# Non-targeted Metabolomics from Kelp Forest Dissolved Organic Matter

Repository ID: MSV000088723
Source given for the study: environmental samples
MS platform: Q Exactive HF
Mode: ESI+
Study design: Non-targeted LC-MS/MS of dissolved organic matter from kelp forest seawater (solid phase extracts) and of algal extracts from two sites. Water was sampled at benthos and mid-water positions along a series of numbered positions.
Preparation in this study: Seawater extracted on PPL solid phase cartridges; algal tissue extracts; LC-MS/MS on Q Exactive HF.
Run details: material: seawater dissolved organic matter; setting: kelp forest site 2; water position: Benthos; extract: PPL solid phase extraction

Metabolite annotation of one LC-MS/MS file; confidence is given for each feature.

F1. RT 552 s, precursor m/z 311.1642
x=237.1274 y=100 "C17H17O+ (C3H6O2 lost)"
x=209.1329 y=21 "C16H17+"
x=159.1167 y=20 "C12H15+"
x=265.1949 y=18
x=279.1376 y=15
x=145.1012 y=13 "C11H13+"
x=223.1487 y=12 "C17H19+ (C3H4O3 lost)"
x=311.1637 y=11 "C20H23O3+ precursor"
x=195.1168 y=7 "C15H15+"
x=183.1176 y=6 "C14H15+"
Ion formula C20H23O3+; adduct and structure open. Estimated probability 1.00.

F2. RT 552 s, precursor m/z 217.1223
x=217.1226 y=100 "C14H17O2+ precursor"
x=171.1169 y=32 "C13H15+ (CH2O2 lost)"
x=157.1011 y=29 "C12H13+ (C2H4O2 lost)"
x=199.1118 y=20 "C14H15O+ (H2O lost)"
x=143.0856 y=17 "C11H11+ (C3H6O2 lost)"
x=175.1116 y=16 "C12H15O+ (C2H2O lost)"
x=189.1263 y=15
x=161.0962 y=14 "C11H13O+ (C3H4O lost)"
x=133.1016 y=14 "C10H13+ (C4H4O2 lost)"
x=105.0703 y=13 "C8H9+"
Ion formula C14H17O2+; adduct and structure open. Estimated probability 1.00.

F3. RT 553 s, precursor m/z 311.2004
x=237.1277 y=100 "C17H17O+ (C4H10O lost)"
x=311.2006 y=43 "C21H27O2+ precursor"
x=159.1168 y=33 "C12H15+"
x=209.1323 y=32 "C16H17+"
x=265.1952 y=28 "C20H25+ (CH2O2 lost)"
x=223.1485 y=26 "C17H19+ (C4H8O2 lost)"
x=145.1012 y=25 "C11H13+"
x=279.1379 y=20
x=133.1014 y=17 "C10H13+"
x=251.1430 y=15 "C18H19O+ (C3H8O lost)"
Ion formula C21H27O2+; adduct and structure open. Estimated probability 0.99.

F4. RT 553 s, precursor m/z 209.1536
x=93.0703 y=100 "C7H9+"
x=79.0548 y=77 "C6H7+"
x=135.1169 y=69 "C10H15+ (C3H6O2 lost)"
x=107.0859 y=56 "C8H11+"
x=149.1325 y=53 "C11H17+ (C2H4O2 lost)"
x=81.0704 y=18 "C6H9+"
x=57.0705 y=15 "C4H9+"
x=209.1539 y=15 "C13H21O2+ precursor"
x=121.1014 y=13 "C9H13+ (C4H8O2 lost)"
x=69.0707 y=10 "C5H9+"
Ion formula C13H21O2+; adduct and structure open. Estimated probability 1.00.

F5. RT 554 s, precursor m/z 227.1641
x=109.1015 y=100 "C8H13+"
x=95.0860 y=95 "C7H11+"
x=69.0705 y=91 "C5H9+"
x=151.1482 y=75 "C11H19+ (C2H4O3 lost)"
x=149.1326 y=58 "C11H17+ (C2H6O3 lost)"
x=121.1014 y=55 "C9H13+"
x=135.1170 y=54 "C10H15+ (C3H8O3 lost)"
x=107.0859 y=42 "C8H11+"
x=83.0861 y=39 "C6H11+"
x=123.1171 y=38 "C9H15+"
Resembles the [M+H-H2O]+ spectrum of MG 16:1 (m/z 311.2581); the precursor differs by -C6H12. That gives C13H23O3+. The link is tentative.

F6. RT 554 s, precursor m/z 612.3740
x=105.0702 y=100 "C8H9+"
x=89.0602 y=95 "C4H9O2+"
x=121.0650 y=89 "C8H9O+"
x=133.0860 y=41 "C6H13O3+"
x=147.0805 y=16 "C10H11O+"
x=131.0857 y=11 "C10H11+"
x=87.0446 y=11 "C4H7O2+"
x=269.1534 y=10 "C18H21O2+"
x=165.0910 y=9 "C10H13O2+"
x=177.1122 y=7 "C8H17O4+"
C32H54NO10+; most likely C32H50O10 as [M+NH4]+. No structure assigned. Estimated probability 0.90.
Chance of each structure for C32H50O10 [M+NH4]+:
- CC(c1ccccc1)c1ccc(OCCOCCOCCOCCOCCOCCOCCOCCOCCO)cc1 (in silico) 0.09
- OCCOCCOCCOCCOCCOCCOCCOCCOCCOc1ccccc1CCc1ccccc1 (in silico) 0.03
- something else 0.88

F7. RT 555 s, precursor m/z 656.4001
x=89.0602 y=100 "C4H9O2+"
x=105.0702 y=96 "C8H9+"
x=121.0650 y=87 "C8H9O+"
x=133.0861 y=43 "C6H13O3+"
x=147.0804 y=14 "C10H11O+"
x=87.0445 y=12 "C4H7O2+"
x=131.0858 y=10 "C10H11+"
x=269.1535 y=9 "C18H21O2+"
x=165.0910 y=9 "C10H13O2+"
x=74.0970 y=9
C34H58NO11+; most likely C34H54O11 as [M+NH4]+. No structure assigned. Estimated probability 0.97.
Chance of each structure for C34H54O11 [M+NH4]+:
- CC(c1ccccc1)c1ccc(OCCOCCOCCOCCOCCOCCOCCOCCOCCOCCO)cc1 (in silico) 0.08
- CC(c1ccccc1)c1ccccc1OCCOCCOCCOCCOCCOCCOCCOCCOCCOCCO (in silico) 0.03
- something else 0.89

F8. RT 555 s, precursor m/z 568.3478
x=105.0702 y=100 "C8H9+"
x=89.0602 y=96 "C4H9O2+"
x=121.0650 y=91 "C8H9O+"
x=133.0861 y=43 "C6H13O3+"
x=74.0970 y=23
x=165.0910 y=16 "C10H13O2+"
x=147.0804 y=15 "C10H11O+"
x=269.1533 y=11 "C18H21O2+"
x=177.1122 y=10 "C8H17O4+"
x=87.0446 y=9 "C4H7O2+"
Ion formula C30H50NO9+; adduct and structure open. Estimated probability 0.92.

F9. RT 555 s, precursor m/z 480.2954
x=105.0703 y=100 "C8H9+"
x=121.0650 y=88 "C8H9O+"
x=89.0602 y=82
x=74.0971 y=60
x=133.0860 y=35
x=165.0911 y=23 "C10H13O2+"
x=416.2822 y=14
x=147.0803 y=11 "C10H11O+"
x=217.2663 y=11
x=269.1541 y=8
Ion formula C26H42NO7+; adduct and structure open. Estimated probability 0.93.

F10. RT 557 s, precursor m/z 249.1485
x=231.1382 y=100 "C15H19O2+ (H2O lost)"
x=249.1496 y=71 "C15H21O3+ precursor"
x=179.0706 y=50 "C10H11O3+ (C5H10 lost)"
x=189.1278 y=45 "C13H17O+ (C2H4O2 lost)"
x=121.1013 y=34 "C9H13+"
x=189.0915 y=31 "C12H13O2+ (C3H8O lost)"
x=175.1115 y=31 "C12H15O+ (C3H6O2 lost)"
x=161.0966 y=30 "C11H13O+ (C4H8O2 lost)"
x=119.0860 y=30 "C9H11+"
x=175.0757 y=29 "C11H11O2+ (C4H10O lost)"
C15H21O3+; most likely C15H20O3 as [M+H]+. No structure assigned. Estimated probability 0.73.

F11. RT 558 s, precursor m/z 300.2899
x=300.2897 y=100 "C18H38NO2+ precursor"
x=104.0710 y=35 "C4H10NO2+"
x=58.0658 y=30 "C3H8N+"
x=57.0706 y=13 "C4H9+"
x=71.0861 y=10 "C5H11+"
x=85.1018 y=5 "C6H13+"
x=240.1455 y=3
x=158.1053 y=3
x=95.0861 y=3 "C7H11+"
x=239.8678 y=2
Ion formula C18H38NO2+; adduct and structure open. Estimated probability 1.00.
Chance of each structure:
- laurcetium, CCCCCCCCCCCC[N+](C)(C)CC(=O)OCC as [M]+ 0.06
- carboxymethyl-dimethyl-tetradecylazanium, CCCCCCCCCCCCCC[N+](C)(C)CC(=O)O as [M+H]+ 0.04
- something else 0.90

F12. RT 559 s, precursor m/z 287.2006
x=287.2006 y=100 "C19H27O2+ precursor"
x=227.1431 y=27 "C16H19O+ (C3H8O lost)"
x=157.1012 y=23 "C12H13+"
x=199.1116 y=23 "C14H15O+ (C5H12O lost)"
x=213.1275 y=22 "C15H17O+ (C4H10O lost)"
x=185.1327 y=21 "C14H17+"
x=227.1074 y=21
x=255.1740 y=19 "C18H23O+ (CH4O lost)"
x=171.1164 y=19 "C13H15+"
x=185.0965 y=18 "C13H13O+"
Ion formula C19H27O2+; adduct and structure open. Estimated probability 1.00.

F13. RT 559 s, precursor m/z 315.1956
x=315.1963 y=100 "C20H27O3+ precursor"
x=255.1382 y=46 "C17H19O2+ (C3H8O lost)"
x=297.1852 y=43 "C20H25O2+ (H2O lost)"
x=269.1897 y=34 "C19H25O+ (CH2O2 lost)"
x=241.1230 y=34 "C16H17O2+ (C4H10O lost)"
x=95.0859 y=29 "C7H11+"
x=133.1013 y=29 "C10H13+"
x=145.1017 y=28 "C11H13+"
x=185.0965 y=28 "C13H13O+"
x=195.1173 y=28 "C15H15+"
Ion formula C20H27O3+; adduct and structure open. Estimated probability 0.99.

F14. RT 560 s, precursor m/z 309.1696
x=57.0706 y=100 "C4H9+"
x=153.0910 y=36 "C9H13O2+"
x=207.1007 y=21
x=119.0858 y=15 "C9H11+"
x=133.1009 y=13 "C10H13+"
x=179.1065 y=13 "C11H15O2+"
x=125.0962 y=13 "C8H13O+"
x=161.0961 y=12 "C11H13O+"
x=107.0862 y=12 "C8H11+"
x=135.0809 y=10 "C9H11O+"
Ion formula C17H25O5+; adduct and structure open. Estimated probability 1.00.

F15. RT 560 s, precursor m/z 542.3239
x=184.0733 y=100 "C5H15NO4P+"
x=104.1073 y=78 "C5H14NO+"
x=74.0970 y=63 "C4H12N+"
x=86.0969 y=30 "C5H12N+"
x=125.0001 y=10 "C2H6O4P+"
x=60.0814 y=9 "C3H10N+"
x=57.0706 y=7 "C4H9+"
LPC 20:5, C28H48NO7P, [M+H]+; lysophosphatidylcholine by its class-specific fragments. The chain is known only by its carbons and double bonds.

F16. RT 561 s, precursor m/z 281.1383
x=165.0548 y=100 "C9H9O3+"
x=207.1011 y=76 "C12H15O3+ (C3H6O2 lost)"
x=57.0706 y=38 "C4H9+"
x=163.1120 y=31 "C11H15O+"
x=115.0393 y=21 "C5H7O3+"
x=119.0858 y=18 "C9H11+"
x=221.1136 y=17
x=133.1010 y=17 "C10H13+"
x=69.0707 y=15 "C5H9+"
x=161.0962 y=14 "C11H13O+"
Ion formula C15H21O5+; adduct and structure open. Estimated probability 1.00.

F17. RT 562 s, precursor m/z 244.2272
x=62.0607 y=100 "C2H8NO+"
x=57.0706 y=14 "C4H9+"
x=227.2005 y=11 "C14H27O2+ (NH3 lost)"
x=71.0863 y=7 "C5H11+"
x=85.1016 y=6 "C6H13+"
x=95.0860 y=6 "C7H11+"
x=109.1015 y=5 "C8H13+"
x=226.2168 y=4 "C14H28NO+ (H2O lost)"
[M+H]+ of C14H29NO2: N-lauroylethanolamine, CCCCCCCCCCCC(=O)NCCO, or an isomer much like it. Estimated probability 0.93.
Chance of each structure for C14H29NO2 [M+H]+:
- N-lauroylethanolamine, CCCCCCCCCCCC(=O)NCCO 0.93
- something else 0.07

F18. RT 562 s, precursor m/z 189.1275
x=189.1274 y=100 "C13H17O+ precursor"
x=171.1168 y=64 "C13H15+ (H2O lost)"
x=156.0934 y=30 "C12H12+•"
x=159.1169 y=15 "C12H15+ (CH2O lost)"
x=145.1013 y=12 "C11H13+ (C2H4O lost)"
x=119.0858 y=11 "C9H11+ (C4H6O lost)"
x=133.1012 y=8 "C10H13+ (C3H4O lost)"
x=147.1169 y=7 "C11H15+ (C2H2O lost)"
x=105.0703 y=7 "C8H9+ (C5H8O lost)"
x=143.0857 y=6 "C11H11+ (C2H6O lost)"
Ion formula C13H17O+; adduct and structure open. Estimated probability 1.00.

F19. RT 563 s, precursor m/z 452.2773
x=74.0970 y=100 "C4H12N+"
x=311.2577 y=42
x=62.0609 y=14 "C2H8NO+"
x=57.0706 y=9 "C4H9+"
x=95.0861 y=7 "C7H11+"
x=69.0707 y=6 "C5H9+"
x=83.0862 y=6 "C6H11+"
x=280.2629 y=4
Lipid: LPE 16:1 (C21H42NO7P, [M+H]+).

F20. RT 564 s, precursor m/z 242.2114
x=95.0858 y=100 "C7H11+"
x=109.1017 y=64 "C8H13+"
x=69.0705 y=56 "C5H9+"
x=83.0858 y=56 "C6H11+"
x=97.1018 y=51 "C7H13+"
x=81.0707 y=50 "C6H9+"
x=57.0705 y=45 "C4H9+"
x=189.1638 y=43 "C14H21+ (2 H2O + NH3 lost)"
x=196.1199 y=33
x=200.1153 y=32
Ion formula C14H28NO2+; adduct and structure open. Estimated probability 0.99.

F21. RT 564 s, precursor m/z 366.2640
x=74.0970 y=100 "C4H12N+"
x=343.1123 y=13
x=57.0707 y=11 "C4H9+"
x=219.1738 y=7
x=91.0548 y=6 "C7H7+"
x=303.3263 y=5
x=299.1264 y=5
x=95.0858 y=4 "C7H11+"
x=155.0850 y=4 "C12H11+"
x=107.0854 y=4 "C8H11+"
Ion formula C21H36NO4+; adduct and structure open. Estimated probability 0.99.

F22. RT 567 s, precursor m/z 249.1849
x=249.1851 y=100 "C16H25O2+ precursor"
x=213.1638 y=64 "C16H21+ (2 H2O lost)"
x=231.1742 y=43 "C16H23O+ (H2O lost)"
x=133.1013 y=36 "C10H13+"
x=147.1167 y=32 "C11H15+"
x=69.0705 y=31 "C5H9+"
x=107.0859 y=31 "C8H11+"
x=203.1796 y=30 "C15H23+ (CH2O2 lost)"
x=163.1481 y=28 "C12H19+ (C4H6O2 lost)"
x=95.0860 y=27 "C7H11+"
Ion formula C16H25O2+; adduct and structure open. Estimated probability 1.00.

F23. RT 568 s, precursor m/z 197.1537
x=141.0910 y=100 "C8H13O2+ (C4H8 lost)"
x=57.0706 y=85 "C4H9+"
x=197.1533 y=70 "C12H21O2+ precursor"
x=95.0859 y=10 "C7H11+"
x=83.0497 y=9 "C5H7O+"
x=127.0754 y=5 "C7H11O2+ (C5H10 lost)"
C12H21O2+; most likely C12H20O2 as [M+H]+. No structure assigned. Estimated probability 0.95.
Chance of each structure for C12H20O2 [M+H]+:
- 2-tert-butyl-5,5-dimethylcyclohexane-1,3-dione, CC1(C)CC(=O)C(C(C)(C)C)C(=O)C1 0.26
- 5,5-dimethyl-3-(2-methylpropoxy)cyclohex-2-en-1-one, CC(C)COC1=CC(=O)CC(C)(C)C1 0.06
- something else 0.68

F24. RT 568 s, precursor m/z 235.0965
x=167.0338 y=100 "C8H7O4+ (C5H8 lost)"
x=207.1012 y=89 "C12H15O3+ (CO lost)"
x=179.1066 y=64 "C11H15O2+ (C2O2 lost)"
x=139.0389 y=55 "C7H7O3+ (C6H8O lost)"
x=235.0934 y=41
x=119.0858 y=41 "C9H11+"
x=133.1015 y=39 "C10H13+"
x=161.0961 y=36 "C11H13O+ (C2H2O3 lost)"
x=175.1119 y=35
x=189.0913 y=34 "C12H13O2+ (CH2O2 lost)"
Ion formula C13H15O4+; adduct and structure open. Estimated probability 1.00.

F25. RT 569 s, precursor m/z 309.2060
x=193.1223 y=100 "C12H17O2+"
x=57.0706 y=100 "C4H9+"
x=115.0392 y=80 "C5H7O3+"
x=137.0597 y=63 "C8H9O2+"
x=165.0547 y=42 "C9H9O3+"
x=221.1167 y=42
x=133.1014 y=37 "C10H13+"
x=179.1066 y=36 "C11H15O2+"
x=175.1118 y=34 "C12H15O+"
x=83.0862 y=25 "C6H11+"
Ion formula C18H29O4+; adduct and structure open. Estimated probability 1.00.

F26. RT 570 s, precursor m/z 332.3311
x=332.3311 y=100 "C23H42N+ precursor"
x=91.0547 y=96 "C7H7+"
x=240.2685 y=42 "C16H34N+ (C7H8 lost)"
x=58.0658 y=35 "C3H8N+"
x=119.0858 y=6 "C9H11+"
[M]+ of C23H42N: Benzyl-dimethyl-tetradecylammonium, CCCCCCCCCCCCCC[N+](C)(C)Cc1ccccc1, or an isomer much like it. Estimated probability 0.96.
Chance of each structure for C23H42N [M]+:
- Benzyl-dimethyl-tetradecylammonium, CCCCCCCCCCCCCC[N+](C)(C)Cc1ccccc1 0.96
- something else 0.04

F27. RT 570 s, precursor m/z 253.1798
x=197.1171 y=100 "C11H17O3+ (C4H8 lost)"
x=141.0546 y=74 "C7H9O3+"
x=57.0706 y=38 "C4H9+"
x=179.1067 y=31 "C11H15O2+ (C4H10O lost)"
x=97.0287 y=18 "C5H5O2+"
x=123.0442 y=15 "C7H7O2+"
x=95.0495 y=6 "C6H7O+"
x=99.0445 y=6 "C5H7O2+"
x=151.1119 y=6 "C10H15O+"
x=81.0339 y=5 "C5H5O+"
C15H25O3+; most likely C15H24O3 as [M+H]+. No structure assigned. Estimated probability 0.94.
Chance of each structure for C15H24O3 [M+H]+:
- 5,7-ditert-butyl-8-oxabicyclo[3.2.1]octane-3,6-dione, CC(C)(C)C1C(=O)C2(C(C)(C)C)CC(=O)CC1O2 0.09
- CC(C)(C)CC(=O)C=CC=CC(=O)OC(C)(C)C (in silico) 0.04
- something else 0.87

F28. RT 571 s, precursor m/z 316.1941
x=169.1046 y=100 "C10H17S+"
x=215.1101 y=79 "C11H19O2S+"
x=57.0706 y=36 "C4H9+"
x=186.1311 y=24 "C10H20NS+"
x=232.1366 y=23 "C11H22NO2S+ (C5H8O lost)"
x=135.1169 y=12 "C10H15+"
x=127.0578 y=12 "C7H11S+"
x=157.1046 y=8 "C9H17S+"
x=85.0653 y=6 "C5H9O+"
x=113.0422 y=5 "C6H9S+"
C16H30NO3S+; most likely C16H29NO3S as [M+H]+. No structure assigned. Estimated probability 0.93.

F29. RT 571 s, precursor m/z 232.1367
x=169.1046 y=100 "C10H17S+ (CH5NO2 lost)"
x=215.1101 y=31 "C11H19O2S+ (NH3 lost)"
x=135.1169 y=21 "C10H15+ (CH7NO2S lost)"
x=127.0578 y=13 "C7H11S+"
x=113.0423 y=12 "C6H9S+"
x=93.0704 y=11 "C7H9+"
x=95.0860 y=7 "C7H11+"
x=107.0860 y=6 "C8H11+"
x=81.0705 y=5 "C6H9+"
x=181.1222 y=5 "C11H17O2+ (H5NS lost)"
Ion formula C11H22NO2S+; adduct and structure open. Estimated probability 0.99.

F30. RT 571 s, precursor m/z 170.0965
x=170.0964 y=100 "C12H12N+ precursor"
x=92.0500 y=13 "C6H6N+ (C6H6 lost)"
x=93.0578 y=12 "C6H7N+•"
x=128.9512 y=4
x=146.9616 y=4
x=153.0695 y=1 "C12H9+ (NH3 lost)"
x=55.9350 y=1
x=128.0607 y=1
x=94.0738 y=1
x=143.0850 y=1 "C11H11+ (HCN lost)"
Ion formula C12H12N+; adduct and structure open. Estimated probability 1.00.
